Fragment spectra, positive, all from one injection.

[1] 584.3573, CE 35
{"ions": {"87.044": [6, "C4H7O2+"],"89.059": 44,"103.039": [5, "C4H7O3+"],"103.054": 4,"105.070": [100, "C8H9+"],"121.064": [16, "C8H9O+"],"131.085": 4,"133.086": 32,"147.080": [8, "C10H11O+"],"149.096": 3,"165.091": [9, "C10H13O2+"],"177.112": 11,"209.117": 3,"225.127": [12, "C16H17O+"],"241.215": [7, "C15H29O2+"],"269.153": [7, "C18H21O2+"],"359.206": [22, "C18H31O7+"],"371.227": 7,"373.215": 6,"463.269": [32, "C26H39O7+"],"567.331": [9, "C34H47O7+ (loss of NH3)"],"584.357": [3, "C34H50NO7+ precursor"]}}
The ion is best explained as C34H50NO7+. Eluted at 124 s.

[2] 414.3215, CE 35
{"ions": {"71.085": [26, "C5H11+"],"85.101": [11, "C6H13+"],"86.096": 18,"89.059": 31,"91.054": [9, "C7H7+"],"121.064": [65, "C8H9O+"],"132.102": 9,"133.086": 14,"159.076": 9,"165.091": [34, "C10H13O2+"],"171.094": 7,"183.050": 8,"209.117": [11, "C12H17O3+"],"271.154": [100, "C14H23O5+"],"336.790": 9,"350.922": 8,"366.260": 8,"369.126": 11,"379.426": 9,"397.297": 12}}
Likely formula C23H40O5 ([M+NH4]+, ion C23H44NO5+). (p = 0.94). Eluted at 142 s.
Ranked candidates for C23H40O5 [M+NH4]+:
  CCCCCCC(C)(C)c1ccc(OCCOCCOCCOCCO)cc1 0.30
  other 0.70

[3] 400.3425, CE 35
{"ions": {"63.002": 4,"76.967": 4,"85.028": [88, "C4H5O2+"],"88.004": 5,"89.059": 5,"106.859": 4,"121.065": [5, "C8H9O+"],"144.102": [7, "C7H14NO2+"],"161.152": [5, "C9H21O2+"],"271.154": 11,"296.294": [19, "C19H38NO+"],"297.298": 73,"312.784": 4,"320.303": 6,"341.268": [14, "C20H37O4+ (loss of C3H9N)"],"385.443": 5,"400.342": [100, "C23H46NO4+ precursor"]}}
The ion is C23H46NO4+. Class: Fatty Acyls. (p = 1.00). Eluted at 143 s.

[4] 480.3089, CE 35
{"ions": {"71.073": 4,"86.096": [60, "C5H12N+"],"98.984": 3,"104.107": [100, "C5H14NO+"],"125.000": [49, "C2H6O4P+"],"181.026": [23, "C5H10O5P+"],"184.073": [60, "C5H15NO4P+"],"240.099": [24, "C8H19NO5P+"],"339.289": [9, "C21H39O3+"]}}
The ion is C23H47NO7P+. Class: Glycerophospholipids. (p = 1.00). Eluted at 151 s.

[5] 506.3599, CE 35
{"ions": {"71.073": 1,"86.060": 1,"86.096": [20, "C5H12N+"],"89.059": 3,"104.107": [37, "C5H14NO+"],"124.999": [17, "C2H6O4P+"],"132.837": 1,"133.086": 3,"143.817": 1,"164.182": 1,"177.112": 2,"181.025": [10, "C5H10O5P+"],"184.073": [24, "C5H15NO4P+"],"212.830": 1,"221.138": 1,"240.099": [9, "C8H19NO5P+"],"416.438": 1,"432.768": 1,"506.360": [100, "C26H53NO6P+ precursor"]}}
[M+H]+ of LPC O-18:2, C26H52NO6P. (p = 0.93). Eluted at 156 s.

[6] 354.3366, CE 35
{"ions": {"67.054": [53, "C5H7+"],"69.070": [80, "C5H9+"],"71.085": [42, "C5H11+"],"81.070": [83, "C6H9+"],"87.044": [51, "C4H7O2+"],"87.119": 43,"95.085": [100, "C7H11+"],"97.101": [69, "C7H13+"],"98.984": 69,"109.101": [39, "C8H13+"],"168.200": 44,"264.270": 49}}
The ion is C22H44NO2+. (p = 0.91). Eluted at 158 s.

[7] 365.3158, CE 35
{"ions": {"70.065": [9, "C4H8N+"],"72.081": [100, "C4H10N+"],"84.081": [9, "C5H10N+"],"89.059": 7,"102.091": [6, "C5H12NO+"],"126.948": 5,"129.102": [53, "C6H13N2O+"],"131.111": 7,"339.870": 5,"347.306": [6, "C22H39N2O+ (loss of H2O)"]}}
Formula C22H40N2O2 ([M+H]+), rings plus double bonds: 4. No structure assigned. Eluted at 162 s.

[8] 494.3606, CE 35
{"ions": {"86.096": [18, "C5H12N+"],"104.107": [26, "C5H14NO+"],"125.000": [15, "C2H6O4P+"],"181.026": [11, "C5H10O5P+"],"184.073": [16, "C5H15NO4P+"],"240.100": [4, "C8H19NO5P+"],"283.263": [4, "C18H35O2+"],"494.360": [100, "C25H53NO6P+ precursor"]}}
[M+H]+ of LPC O-17:1, C25H52NO6P. (p = 0.97). Eluted at 162 s.

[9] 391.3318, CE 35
{"ions": {"67.054": 2,"70.065": [7, "C4H8N+"],"72.081": [100, "C4H10N+"],"84.081": 3,"85.101": 3,"101.140": 2,"112.075": 3,"127.872": 2,"129.102": [51, "C6H13N2O+"],"149.023": 5,"193.803": 3,"195.122": 3,"276.727": 3,"282.278": 3,"373.322": 3}}
Formula C24H42N2O2 ([M+H]+), rings plus double bonds: 5. No structure assigned. Eluted at 163 s.

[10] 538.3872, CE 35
{"ions": {"86.096": [18, "C5H12N+"],"87.044": [6, "C4H7O2+"],"89.059": 15,"91.996": 5,"104.107": [52, "C5H14NO+"],"116.026": 5,"140.897": 5,"177.112": 6,"177.175": 5,"184.073": [100, "C5H15NO4P+"],"282.863": 5,"287.853": 5,"447.954": 5,"520.376": [7, "C27H55NO6P+ (loss of H2O)"],"529.936": 5,"538.386": [70, "C27H57NO7P+ precursor"]}}
LPC 19:0, C27H56NO7P, [M+H]+; lysophosphatidylcholine by its class-specific fragments. Branching and the place of the chain on the backbone are not determined. Eluted at 182 s.

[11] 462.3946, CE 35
{"ions": {"69.070": [8, "C5H9+"],"97.101": [6, "C7H13+"],"107.008": 6,"115.874": 6,"130.890": 6,"141.037": 8,"151.075": [41, "C9H11O2+"],"165.091": [27, "C10H13O2+"],"166.086": [32, "C9H12NO2+"],"175.075": [8, "C11H11O2+"],"177.091": [13, "C11H13O2+"],"178.086": [14, "C10H12NO2+"],"191.106": [10, "C12H15O2+"],"203.106": [31, "C13H15O2+"],"298.289": 6,"406.245": 6,"417.370": [9, "C28H49O2+ (loss of CH3NO)"],"427.358": 15,"444.383": [100, "C29H50NO2+ (loss of H2O)"]}}
Tentative composition C29H52NO3+. (p = 0.67). Eluted at 185 s.

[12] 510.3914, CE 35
{"ions": {"86.096": [16, "C5H12N+"],"89.059": 2,"104.107": [100, "C5H14NO+"],"125.000": [11, "C2H6O4P+"],"184.073": [24, "C5H15NO4P+"],"449.241": 2,"510.391": [79, "C26H57NO6P+ precursor"]}}
The ion is C26H57NO6P+. Class: Glycerophospholipids. (p = 1.00). Eluted at 187 s.

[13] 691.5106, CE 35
{"ions": {"244.011": 1,"335.218": [1, "C18H32NaO4+"],"339.289": [2, "C21H39O3+"],"353.230": 9,"409.256": 7,"468.429": 1,"691.511": [100, "C39H72NaO8+ precursor"]}}
Likely formula C39H72O8 ([M+Na]+, ion C39H72NaO8+). (p = 0.94). Eluted at 202 s.

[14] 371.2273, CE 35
{"ions": {"101.059": [15, "C5H9O2+"],"111.044": [16, "C6H7O2+"],"129.054": [20, "C6H9O3+"],"133.085": 11,"147.065": [11, "C6H11O4+"],"371.226": [100, "C16H35O9+ precursor"]}}
Ion C16H35O9+; neutral C16H34O9, RDBE 0; structure open. Eluted at 218 s.

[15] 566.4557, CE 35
{"ions": {"87.044": [10, "C4H7O2+"],"105.070": [19, "C8H9+"],"120.081": [15, "C8H10N+"],"151.075": [24, "C9H11O2+"],"165.091": [43, "C10H13O2+"],"177.091": [11, "C11H13O2+"],"203.106": [11, "C13H15O2+"],"282.148": [10, "C18H20NO2+"],"311.294": [10, "C20H39O2+"],"375.448": 10,"402.667": 11,"452.785": 10,"548.446": [81, "C37H58NO2+ (loss of H2O)"],"566.455": [100, "C37H60NO3+ precursor"]}}
Tentative composition C37H60NO3+. (p = 0.66). Eluted at 222 s.

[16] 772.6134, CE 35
{"ions": {"85.101": [14, "C6H13+"],"87.044": [11, "C4H7O2+"],"89.059": [100, "C4H9O2+"],"90.063": 10,"117.091": [13, "C6H13O2+"],"131.070": [7, "C6H11O3+"],"133.086": 88,"134.089": 11,"177.112": [42, "C8H17O4+"],"178.115": 10,"221.138": [17, "C10H21O5+"],"267.180": [6, "C12H27O6+"],"297.315": [8, "C20H41O+"],"339.810": 6,"341.341": [14, "C22H45O2+"],"342.344": 15,"356.061": 6,"386.371": 9,"492.101": 6,"503.305": [7, "C22H47O12+"],"504.310": 14,"756.590": 86}}
Likely formula C40H82O12 ([M+NH4]+, ion C40H86NO12+). (p = 0.94). Eluted at 223 s.
Ranked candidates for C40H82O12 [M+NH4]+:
  CCCCCCCCCCCCCCCCCCOCCOCCOCCOCCOCCOCCOCCOCCOCCOCCOCCO 0.49
  other 0.51

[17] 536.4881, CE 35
{"ions": {"71.085": [76, "C5H11+"],"73.028": [28, "C3H5O2+"],"74.096": 26,"79.917": 14,"85.022": 13,"85.101": [47, "C6H13+"],"86.950": 13,"87.044": [20, "C4H7O2+"],"89.059": 100,"102.067": 17,"133.086": 87,"134.089": 18,"177.112": 34,"183.210": [25, "C13H27+"],"201.050": 17,"221.138": 20,"236.205": 13,"263.941": 14,"299.294": 31,"445.368": 20,"491.431": [26, "C28H59O6+ (loss of C2H7N)"],"536.486": [29, "C30H66NO6+ precursor"]}}
The ion is C30H66NO6+. (p = 0.93). Eluted at 245 s.

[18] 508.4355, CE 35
{"ions": {"71.085": [11, "C5H11+"],"85.101": [9, "C6H13+"],"117.091": [4, "C6H13O2+"],"125.059": [7, "C7H9O2+"],"137.060": [19, "C8H9O2+"],"151.075": 3,"161.059": 2,"179.070": [28, "C10H11O3+"],"183.210": 2,"299.294": 3,"399.362": [5, "C28H47O+"],"417.373": [10, "C28H49O2+ (loss of C3H9NO2)"],"445.367": [100, "C29H49O3+ (loss of C2H9NO)"],"463.378": [18, "C29H51O4+ (loss of C2H7N)"],"491.431": 4}}
Tentative composition C31H58NO4+. (p = 0.62). Eluted at 246 s.

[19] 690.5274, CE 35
{"ions": {"85.101": [17, "C6H13+"],"87.044": [19, "C4H7O2+"],"89.059": 100,"90.063": 10,"90.107": 6,"102.067": 8,"108.004": [6, "C3H3NNaO2+"],"117.091": [10, "C6H13O2+"],"132.163": 7,"133.086": 59,"133.091": 11,"133.883": 6,"177.112": 29,"311.078": 7,"331.995": 7,"534.117": 8,"535.916": 6,"690.520": [9, "C39H73NNaO7+ precursor"]}}
The ion is C39H73NNaO7+. This ion alone may not settle the call. (p = 0.91). Eluted at 255 s.

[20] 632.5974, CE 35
{"ions": {"84.081": 3,"212.849": 3,"214.253": [4, "C14H32N+"],"350.342": [14, "C23H44NO+"],"352.761": 3,"428.880": 3,"516.879": 3,"614.586": [100, "C41H76NO2+ (loss of H2O)"],"632.597": [62, "C41H78NO3+ precursor"]}}
The ion is C41H78NO3+. (p = 0.96). Eluted at 255 s.

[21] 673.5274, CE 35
{"ions": {"82.024": 3,"86.096": [13, "C5H12N+"],"89.059": 10,"91.079": 3,"124.999": [9, "C2H6O4P+"],"133.086": 9,"184.073": [100, "C5H15NO4P+"],"185.076": 15,"190.924": 4,"244.863": 3,"295.755": 4,"370.180": 4,"442.399": 3,"512.742": 3}}
sphingomyelin; SM 32:2;O2; C37H73N2O6P; [M+H]+. Sum composition; the individual chains are not resolved. Eluted at 259 s.

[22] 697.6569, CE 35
{"ions": {"89.059": 2,"360.297": 3,"360.323": [100, "C22H43NNaO+"],"360.361": 2}}
The ion is C44H86N2NaO2+. This ion alone may not settle the call. (p = 0.97). Eluted at 271 s.

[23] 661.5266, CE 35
{"ions": {"86.096": [9, "C5H12N+"],"89.059": 6,"124.999": [5, "C2H6O4P+"],"133.086": 5,"184.073": [100, "C5H15NO4P+"],"661.529": [7, "C36H74N2O6P+ precursor"]}}
Likely formula C36H73N2O6P ([M+H]+, ion C36H74N2O6P+). (p = 0.98). Eluted at 280 s.

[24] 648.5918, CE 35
{"ions": {"81.069": 3,"84.080": 3,"95.085": 2,"350.342": [7, "C23H44NO+"],"364.321": 3,"612.569": 2,"630.581": [100, "C41H76NO3+ (loss of H2O)"],"648.591": [29, "C41H78NO4+ precursor"]}}
Likely formula C41H77NO4 ([M+H]+, ion C41H78NO4+). (p = 0.87). Eluted at 283 s.

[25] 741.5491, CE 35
{"ions": {"86.096": [6, "C5H12N+"],"558.484": 100,"673.499": 3,"682.477": [59, "C36H70NNaO7P+ (loss of C3H9N)"],"741.550": [58, "C39H79N2NaO7P+ precursor"]}}
Likely formula C39H79N2O7P ([M+Na]+, ion C39H79N2NaO7P+). Class: Sphingolipids. (p = 0.95). Eluted at 287 s.

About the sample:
Source: Homo sapiens
MS platform: Obitrap ID-X Tribrid
Sample: material: tibial bone; decomposition stage: Fresh; method: reversed-phase C18, positive ESI, lipidomics; clinical group: deceased body donor; time: 2-10 days (fresh, pre-placement)
Project: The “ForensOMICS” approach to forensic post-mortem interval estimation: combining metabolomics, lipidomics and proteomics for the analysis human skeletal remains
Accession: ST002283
